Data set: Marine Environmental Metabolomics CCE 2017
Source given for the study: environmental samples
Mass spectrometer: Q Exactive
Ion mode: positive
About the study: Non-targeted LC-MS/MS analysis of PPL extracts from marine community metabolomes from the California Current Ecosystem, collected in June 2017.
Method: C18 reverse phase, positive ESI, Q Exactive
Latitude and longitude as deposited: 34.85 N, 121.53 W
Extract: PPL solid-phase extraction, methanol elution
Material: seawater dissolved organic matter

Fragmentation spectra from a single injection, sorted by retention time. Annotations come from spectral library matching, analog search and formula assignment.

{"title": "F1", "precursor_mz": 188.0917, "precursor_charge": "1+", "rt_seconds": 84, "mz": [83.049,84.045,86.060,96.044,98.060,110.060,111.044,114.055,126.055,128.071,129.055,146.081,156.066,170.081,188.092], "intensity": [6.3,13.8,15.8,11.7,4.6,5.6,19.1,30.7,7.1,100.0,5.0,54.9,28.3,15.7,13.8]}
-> [M+H]+ of C8H13NO4. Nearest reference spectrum Alaremycin 2, CC(=O)NC(C)C(=O)CCC(=O)O; the fit is partial, so an isomer is as likely. (Organic acids and derivatives / Keto acids and derivatives).
Assigned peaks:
- m/z 188.092 C8H14NO4+ precursor
- m/z 170.081 C8H12NO3+
- m/z 146.081 C6H12NO3+
- m/z 129.055 C6H9O3+
- m/z 128.071 C6H10NO2+
- m/z 111.044 C6H7O2+
- m/z 110.060 C6H8NO+
- m/z 86.060 C4H8NO+
- m/z 83.049 C5H7O+

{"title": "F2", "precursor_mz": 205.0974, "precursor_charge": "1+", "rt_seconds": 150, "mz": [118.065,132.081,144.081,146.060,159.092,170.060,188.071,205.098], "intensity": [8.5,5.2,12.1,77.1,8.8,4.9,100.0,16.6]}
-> C11H12N2O2, seen as [M+H]+. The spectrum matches Tryptophan, NC(Cc1c[nH]c2ccccc12)C(=O)O (MSI level 2). The isomer O=C(O)CNCc1c[nH]c2ccccc12 fits about as well. Class: Organoheterocyclic compounds / Indoles and derivatives.
Assigned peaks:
- m/z 205.098 C11H13N2O2+ precursor
- m/z 188.071 C11H10NO2+
- m/z 170.060 C11H8NO+
- m/z 159.092 C10H11N2+
- m/z 146.060 C9H8NO+
- m/z 144.081 C10H10N+
- m/z 132.081 C9H10N+
- m/z 118.065 C8H8N+

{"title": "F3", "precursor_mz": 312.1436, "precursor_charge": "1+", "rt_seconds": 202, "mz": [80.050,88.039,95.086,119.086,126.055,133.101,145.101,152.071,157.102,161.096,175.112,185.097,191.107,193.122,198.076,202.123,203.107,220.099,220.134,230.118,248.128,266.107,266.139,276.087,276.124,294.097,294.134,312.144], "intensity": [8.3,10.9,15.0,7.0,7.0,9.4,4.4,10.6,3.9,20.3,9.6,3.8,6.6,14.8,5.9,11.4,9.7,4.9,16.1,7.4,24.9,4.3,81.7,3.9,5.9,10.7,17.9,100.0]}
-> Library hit: 3-Pyrrolidineacetic acid, 2-carboxy-4-[(1Z,3E,5R)-5-carboxy-1-methyl-1,3-hexadien-1-yl]-, (2S,3S,4S)-; C15H21NO6; [M+H]+; C(=CC=C(C)C1CNC(C(=O)O)C1CC(=O)O)C(C)C(=O)O. Compound class: Organic acids and derivatives / Carboxylic acids and derivatives.
Assigned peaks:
- m/z 312.144 C15H22NO6+ precursor
- m/z 294.134 C15H20NO5+
- m/z 276.124 C15H18NO4+
- m/z 266.139 C14H20NO4+
- m/z 248.128 C14H18NO3+
- m/z 230.118 C14H16NO2+
- m/z 220.134 C13H18NO2+
- m/z 203.107 C13H15O2+
- m/z 202.123 C13H16NO+
- m/z 198.076 C9H12NO4+
- m/z 193.122 C12H17O2+
- m/z 191.107 C12H15O2+
- m/z 185.097 C13H13O+
- m/z 175.112 C12H15O+
- m/z 161.096 C11H13O+
- m/z 152.071 C8H10NO2+
- m/z 133.101 C10H13+
- m/z 126.055 C6H8NO2+
- m/z 119.086 C9H11+
- m/z 95.086 C7H11+
- m/z 88.039 C3H6NO2+
- m/z 80.050 C5H6N+

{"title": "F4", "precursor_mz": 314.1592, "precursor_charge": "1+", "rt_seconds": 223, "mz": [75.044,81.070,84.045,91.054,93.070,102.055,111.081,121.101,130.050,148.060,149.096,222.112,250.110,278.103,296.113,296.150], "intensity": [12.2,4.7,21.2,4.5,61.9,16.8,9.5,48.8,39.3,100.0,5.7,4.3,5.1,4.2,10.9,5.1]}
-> C15H23NO6, [M+H]+, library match (level 2). SMILES C(CCC(=O)O)(NCC=C(C)CCC=C(C)C(=O)O)C(=O)O.
Assigned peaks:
- m/z 149.096 C10H13O+
- m/z 148.060 C5H10NO4+ (*NC(CCC(=O)O)C(=O)O)
- m/z 130.050 C5H8NO3+
- m/z 121.101 C9H13+
- m/z 111.081 C7H11O+
- m/z 102.055 C4H8NO2+
- m/z 93.070 C7H9+
- m/z 91.054 C7H7+
- m/z 84.045 C4H6NO+
- m/z 81.070 C6H9+
- m/z 75.044 C3H7O2+

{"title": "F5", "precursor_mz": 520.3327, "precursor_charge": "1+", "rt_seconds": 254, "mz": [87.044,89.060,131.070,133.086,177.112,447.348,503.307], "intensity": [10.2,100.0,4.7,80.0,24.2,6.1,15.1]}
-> C22H46O12, seen as [M+NH4]+. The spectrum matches undecaethylene glycol, OCCOCCOCCOCCOCCOCCOCCOCCOCCOCCOCCO (MSI level 2). (Organic oxygen compounds / Organooxygen compounds).
Assigned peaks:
- m/z 503.307 C22H47O12+
- m/z 177.112 C8H17O4+ (*CCOCCOCCOCCO)
- m/z 133.086 C6H13O3+ (*CCOCCOCCO)
- m/z 131.070 C6H11O3+
- m/z 89.060 C4H9O2+ (*CCOCCO)
- m/z 87.044 C4H7O2+

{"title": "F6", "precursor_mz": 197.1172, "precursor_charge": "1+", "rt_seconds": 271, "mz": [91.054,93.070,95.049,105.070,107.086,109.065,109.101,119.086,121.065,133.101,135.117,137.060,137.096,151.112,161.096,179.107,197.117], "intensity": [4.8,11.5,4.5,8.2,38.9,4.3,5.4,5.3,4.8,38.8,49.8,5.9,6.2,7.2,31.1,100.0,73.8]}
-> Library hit: Loliolide; C11H16O3; [M+H]+; C1(C)(C)CC(O)CC2(C)OC(=O)C=C12. Belongs to Benzofurans.
Assigned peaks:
- m/z 197.117 C11H17O3+ precursor
- m/z 179.107 C11H15O2+
- m/z 161.096 C11H13O+
- m/z 151.112 C10H15O+
- m/z 137.096 C9H13O+
- m/z 137.060 C8H9O2+
- m/z 135.117 C10H15+
- m/z 133.101 C10H13+
- m/z 121.065 C8H9O+
- m/z 119.086 C9H11+
- m/z 109.101 C8H13+
- m/z 109.065 C7H9O+
- m/z 107.086 C8H11+
- m/z 105.070 C8H9+
- m/z 95.049 C6H7O+
- m/z 93.070 C7H9+
- m/z 91.054 C7H7+

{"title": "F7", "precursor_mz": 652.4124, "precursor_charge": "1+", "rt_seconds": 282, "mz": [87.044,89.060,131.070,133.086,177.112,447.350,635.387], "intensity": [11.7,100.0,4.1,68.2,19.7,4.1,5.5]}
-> Formula C28H58O15, ion [M+NH4]+. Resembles HO-PEG14-OH (OCCOCCOCCOCCOCCOCCOCCOCCOCCOCCOCCOCCOCCOCCO) but not peak for peak; possibly an isomer.
Assigned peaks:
- m/z 635.387 C28H59O15+
- m/z 177.112 C8H17O4+
- m/z 133.086 C6H13O3+
- m/z 131.070 C6H11O3+
- m/z 89.060 C4H9O2+
- m/z 87.044 C4H7O2+

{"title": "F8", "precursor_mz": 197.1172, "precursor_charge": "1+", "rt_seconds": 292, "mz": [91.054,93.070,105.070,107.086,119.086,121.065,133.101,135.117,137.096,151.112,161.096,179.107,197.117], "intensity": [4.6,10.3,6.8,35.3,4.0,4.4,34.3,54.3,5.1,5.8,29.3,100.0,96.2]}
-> Neutral formula C11H16O3 ([M+H]+); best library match Loliolide, SMILES CC1(C)CC(O)CC2(C)OC(=O)C=C12. Class: Organoheterocyclic compounds / Benzofurans.
Assigned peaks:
- m/z 197.117 C11H17O3+ precursor
- m/z 179.107 C11H15O2+
- m/z 161.096 C11H13O+
- m/z 151.112 C10H15O+
- m/z 137.096 C9H13O+
- m/z 135.117 C10H15+
- m/z 133.101 C10H13+
- m/z 121.065 C8H9O+
- m/z 119.086 C9H11+
- m/z 107.086 C8H11+
- m/z 105.070 C8H9+
- m/z 93.070 C7H9+
- m/z 91.054 C7H7+

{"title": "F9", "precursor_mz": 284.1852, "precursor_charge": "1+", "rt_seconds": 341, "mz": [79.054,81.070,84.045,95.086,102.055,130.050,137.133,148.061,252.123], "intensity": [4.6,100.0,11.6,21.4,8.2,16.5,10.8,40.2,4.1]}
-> C15H26NO4, seen as [M]+. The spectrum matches N-geranyl-L-glutamic acid, OC(=O)C(CCC(=O)O)[NH2+]CC=C(C)CCC=C(C)C (MSI level 2). Compound class: Organic acids and derivatives > Carboxylic acids and derivatives.
Assigned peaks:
- m/z 148.061 C5H10NO4+
- m/z 137.133 C10H17+ (*CC=C(C)CCC=C(C)C)
- m/z 130.050 C5H8NO3+
- m/z 102.055 C4H8NO2+
- m/z 95.086 C7H11+
- m/z 84.045 C4H6NO+
- m/z 81.070 C6H9+
- m/z 79.054 C6H7+

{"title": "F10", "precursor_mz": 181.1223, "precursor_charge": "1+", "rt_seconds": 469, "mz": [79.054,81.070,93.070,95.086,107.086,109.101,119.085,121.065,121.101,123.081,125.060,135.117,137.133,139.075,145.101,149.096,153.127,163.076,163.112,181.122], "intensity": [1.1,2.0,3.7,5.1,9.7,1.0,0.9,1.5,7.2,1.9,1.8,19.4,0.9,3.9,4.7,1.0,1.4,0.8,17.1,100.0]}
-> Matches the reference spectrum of Dihydroactinidiolide. Formula C11H16O2, ion [M+H]+, structure C12(C)CCCC(C)(C)C1=CC(=O)O2. Compound class: Organoheterocyclic compounds > Benzofurans.
Assigned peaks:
- m/z 181.122 C11H17O2+ precursor
- m/z 163.112 C11H15O+
- m/z 153.127 C10H17O+
- m/z 139.075 C8H11O2+
- m/z 137.133 C10H17+
- m/z 135.117 C10H15+
- m/z 125.060 C7H9O2+
- m/z 123.081 C8H11O+
- m/z 121.101 C9H13+
- m/z 121.065 C8H9O+
- m/z 119.085 C9H11+
- m/z 109.101 C8H13+
- m/z 107.086 C8H11+
- m/z 95.086 C7H11+
- m/z 93.070 C7H9+
- m/z 81.070 C6H9+
- m/z 79.054 C6H7+

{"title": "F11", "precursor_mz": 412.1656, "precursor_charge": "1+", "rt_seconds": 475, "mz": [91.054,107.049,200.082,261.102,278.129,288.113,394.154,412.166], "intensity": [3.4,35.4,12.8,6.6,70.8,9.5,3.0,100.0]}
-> [M+H]+ of Coelenteramide (C25H21N3O3); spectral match. OC(Cc1ccc(O)cc1)=Nc1ncc(-c2ccc(O)cc2)nc1Cc1ccccc1. (Benzenoids / Benzene and substituted derivatives).
Assigned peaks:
- m/z 412.166 C25H22N3O3+ precursor
- m/z 394.154 C25H20N3O2+
- m/z 288.113 C18H14N3O+
- m/z 278.129 C17H16N3O+
- m/z 261.102 C17H13N2O+ (*c1ncc(-c2ccc(O)cc2)nc1Cc1ccccc1)
- m/z 200.082 C11H10N3O+
- m/z 107.049 C7H7O+ hydroxybenzyl
- m/z 91.054 C7H7+ benzyl/tropylium

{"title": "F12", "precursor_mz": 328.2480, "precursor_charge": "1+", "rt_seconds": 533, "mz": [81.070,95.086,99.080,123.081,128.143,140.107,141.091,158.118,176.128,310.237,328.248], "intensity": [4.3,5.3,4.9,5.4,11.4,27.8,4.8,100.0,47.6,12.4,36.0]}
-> C18H33NO4, [M+H]+: N1C(=O)CCCCCCCC(C)OC(=O)CC(O)C1CC(C)C or an isomer (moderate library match).
Assigned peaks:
- m/z 328.248 C18H34NO4+ precursor
- m/z 310.237 C18H32NO3+
- m/z 176.128 C8H18NO3+
- m/z 158.118 C8H16NO2+
- m/z 140.107 C8H14NO+
- m/z 123.081 C8H11O+

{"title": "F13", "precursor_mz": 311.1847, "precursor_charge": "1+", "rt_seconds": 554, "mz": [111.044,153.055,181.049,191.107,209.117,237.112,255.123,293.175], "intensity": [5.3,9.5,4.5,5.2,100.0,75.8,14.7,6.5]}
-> [M+Na]+, C18H26NO2, c1ccc2c(OCC(O)C[N+](C)(C)C(C)C)cccc2c1, pranolium [level 2] No standard was run, so an isomer is possible. Class: Naphthalenes.
Assigned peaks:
- m/z 255.123 C14H18NNaO2+•
- m/z 237.112 C14H16NNaO+•
- m/z 209.117 C13H16NNa+•
- m/z 191.107 C12H15O2+
- m/z 111.044 C6H7O2+

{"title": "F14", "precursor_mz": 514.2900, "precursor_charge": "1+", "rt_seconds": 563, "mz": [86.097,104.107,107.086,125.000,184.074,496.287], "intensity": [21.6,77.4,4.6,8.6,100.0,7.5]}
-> Level 3: LPC 18:5 | C26H44NO7P | [M+H]+. Double-bond position and branching are not determined.
Assigned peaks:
- m/z 184.074 C5H15NO4P+
- m/z 125.000 C2H6O4P+
- m/z 107.086 C8H11+
- m/z 104.107 C5H14NO+
- m/z 86.097 C5H12N+

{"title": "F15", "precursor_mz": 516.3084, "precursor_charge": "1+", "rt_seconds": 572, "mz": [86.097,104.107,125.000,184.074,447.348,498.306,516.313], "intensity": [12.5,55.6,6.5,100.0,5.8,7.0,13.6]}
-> Lipid: LPC 18:4 (C26H46NO7P, [M+H]+).
Assigned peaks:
- m/z 516.313 C26H47NO7P+ precursor
- m/z 184.074 C5H15NO4P+
- m/z 125.000 C2H6O4P+
- m/z 104.107 C5H14NO+
- m/z 86.097 C5H12N+

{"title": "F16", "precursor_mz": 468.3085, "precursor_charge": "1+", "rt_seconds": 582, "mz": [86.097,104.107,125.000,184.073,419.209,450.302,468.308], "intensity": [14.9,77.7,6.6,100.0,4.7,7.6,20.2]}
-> LPC 14:0, C22H46NO7P, [M+H]+; lysophosphatidylcholine by its class-specific fragments.
Assigned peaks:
- m/z 468.308 C22H47NO7P+ precursor
- m/z 184.073 C5H15NO4P+
- m/z 125.000 C2H6O4P+
- m/z 104.107 C5H14NO+
- m/z 86.097 C5H12N+

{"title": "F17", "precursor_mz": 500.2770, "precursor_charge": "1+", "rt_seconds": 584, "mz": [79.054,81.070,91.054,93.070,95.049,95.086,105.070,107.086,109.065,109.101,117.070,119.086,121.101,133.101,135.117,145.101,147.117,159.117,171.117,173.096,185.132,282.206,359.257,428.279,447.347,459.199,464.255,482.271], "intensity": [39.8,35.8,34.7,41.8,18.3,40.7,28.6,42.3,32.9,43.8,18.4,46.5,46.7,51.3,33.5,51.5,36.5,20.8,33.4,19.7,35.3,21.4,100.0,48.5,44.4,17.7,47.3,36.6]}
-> Level 3: LPE 20:5 | C25H42NO7P | [M+H]+.
Assigned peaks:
- m/z 464.255 C25H39NO5P+
- m/z 359.257 C23H35O3+
- m/z 282.206 C16H28NO3+
- m/z 185.132 C14H17+
- m/z 171.117 C13H15+
- m/z 159.117 C12H15+
- m/z 147.117 C11H15+
- m/z 135.117 C10H15+
- m/z 133.101 C10H13+
- m/z 121.101 C9H13+
- m/z 119.086 C9H11+
- m/z 117.070 C9H9+
- m/z 109.101 C8H13+
- m/z 109.065 C7H9O+
- m/z 107.086 C8H11+
- m/z 105.070 C8H9+
- m/z 95.086 C7H11+
- m/z 95.049 C6H7O+
- m/z 93.070 C7H9+
- m/z 91.054 C7H7+
- m/z 81.070 C6H9+
- m/z 79.054 C6H7+

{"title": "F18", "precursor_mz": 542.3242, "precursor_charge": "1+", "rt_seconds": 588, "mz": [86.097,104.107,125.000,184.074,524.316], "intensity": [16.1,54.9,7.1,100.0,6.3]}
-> Lipid: LPC 20:5 (C28H48NO7P, [M+H]+). The chain is known only by its carbons and double bonds.
Assigned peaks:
- m/z 524.316 C28H47NO6P+
- m/z 184.074 C5H15NO4P+
- m/z 125.000 C2H6O4P+
- m/z 104.107 C5H14NO+
- m/z 86.097 C5H12N+

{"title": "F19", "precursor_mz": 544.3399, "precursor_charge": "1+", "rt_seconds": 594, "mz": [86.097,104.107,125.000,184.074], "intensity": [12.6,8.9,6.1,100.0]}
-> [M+H]+ of LPC 20:4, C28H50NO7P (rule-based lipid annotation).
Assigned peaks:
- m/z 184.074 C5H15NO4P+
- m/z 125.000 C2H6O4P+
- m/z 104.107 C5H14NO+
- m/z 86.097 C5H12N+

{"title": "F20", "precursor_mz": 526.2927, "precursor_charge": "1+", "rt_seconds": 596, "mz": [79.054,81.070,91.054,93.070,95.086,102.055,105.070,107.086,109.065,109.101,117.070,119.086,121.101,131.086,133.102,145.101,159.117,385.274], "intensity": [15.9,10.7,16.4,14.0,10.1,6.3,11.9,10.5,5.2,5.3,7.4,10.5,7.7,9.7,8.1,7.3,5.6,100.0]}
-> [M+H]+ of LPE 22:6, C27H44NO7P (rule-based lipid annotation).
Assigned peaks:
- m/z 385.274 C25H37O3+
- m/z 159.117 C12H15+
- m/z 133.102 C10H13+
- m/z 131.086 C10H11+
- m/z 121.101 C9H13+
- m/z 119.086 C9H11+
- m/z 117.070 C9H9+
- m/z 109.101 C8H13+
- m/z 109.065 C7H9O+
- m/z 107.086 C8H11+
- m/z 105.070 C8H9+
- m/z 102.055 C4H8NO2+
- m/z 95.086 C7H11+
- m/z 93.070 C7H9+
- m/z 91.054 C7H7+
- m/z 81.070 C6H9+
- m/z 79.054 C6H7+
